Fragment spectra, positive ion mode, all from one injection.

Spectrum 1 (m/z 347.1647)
mz=91.0550 height=10 id=C7H7+ / mz=119.0861 height=100 id=C9H11+ / mz=120.0895 height=4 / mz=213.1279 height=25 id=C15H17O+ / mz=223.1117 height=5 / mz=229.0861 height=4 / mz=251.1072 height=11 id=C17H15O2+ (C6H8O lost) / mz=273.1645 height=31 id=C21H21+ (C2H2O3 lost) / mz=291.1751 height=36 id=C21H23O+ (C2O2 lost) / mz=301.1594 height=18 id=C22H21O+ (CH2O2 lost) / mz=303.1749 height=7 id=C22H23O+ (CO2 lost) / mz=319.1702 height=5 id=C22H23O2+ (CO lost) / mz=329.1544 height=27 id=C23H21O2+ (H2O lost) / mz=347.1655 height=7 id=C23H23O3+ (precursor)
ID: Best ion formula, uncertain: C23H23O3+. Observed at 1711 s.

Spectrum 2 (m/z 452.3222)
mz=57.0708 height=11 id=C4H9+ / mz=89.0604 height=100 id=C4H9O2+ / mz=101.0970 height=13 id=C6H13O+ / mz=107.0709 height=23 id=C4H11O3+ / mz=111.0448 height=12 id=C6H7O2+ / mz=145.1226 height=56 id=C8H17O2+ / mz=155.0707 height=92 id=C8H11O3+ / mz=157.0865 height=15 id=C8H13O3+ / mz=163.1333 height=81 id=C8H19O3+ / mz=173.0809 height=19 id=C8H13O4+ / mz=217.1079 height=22 id=C10H17O5+ / mz=255.1601 height=9 / mz=261.1335 height=12 / mz=317.1969 height=13
ID: [M+NH4]+ of C22H42O8: Bis[2-(2-butoxyethoxy)ethyl] hexandioate, CCCCOCCOCCOC(=O)CCCCC(=O)OCCOCCOCCCC, or an isomer much like it. Observed at 1712 s.
Candidates for C22H42O8 [M+NH4]+, with the chance of each: Bis[2-(2-butoxyethoxy)ethyl] hexandioate, CCCCOCCOCCOC(=O)CCCCC(=O)OCCOCCOCCCC 0.36 | bis[2-(2-butoxyethoxy)ethyl] 2-propylpropanedioate, CCCCOCCOCCOC(=O)C(CCC)C(=O)OCCOCCOCCCC 0.03 | none of these 0.61

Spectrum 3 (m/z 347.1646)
mz=91.0550 height=10 id=C7H7+ / mz=119.0861 height=100 id=C9H11+ / mz=120.0891 height=5 / mz=213.1279 height=22 id=C15H17O+ / mz=251.1073 height=13 id=C17H15O2+ (C6H8O lost) / mz=273.1646 height=33 id=C21H21+ (C2H2O3 lost) / mz=277.1605 height=4 id=C20H21O+ (C3H2O2 lost) / mz=291.1750 height=42 id=C21H23O+ (C2O2 lost) / mz=292.1795 height=4 / mz=301.1595 height=18 id=C22H21O+ (CH2O2 lost) / mz=303.1747 height=8 / mz=319.1694 height=5 / mz=329.1545 height=28 id=C23H21O2+ (H2O lost) / mz=347.1652 height=8 id=C23H23O3+ (precursor)
ID: Best ion formula, uncertain: C23H23O3+. Observed at 1712 s.

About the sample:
Source given for the study: environmental samples
Sample metadata: method: hydroxyl derivatization
Data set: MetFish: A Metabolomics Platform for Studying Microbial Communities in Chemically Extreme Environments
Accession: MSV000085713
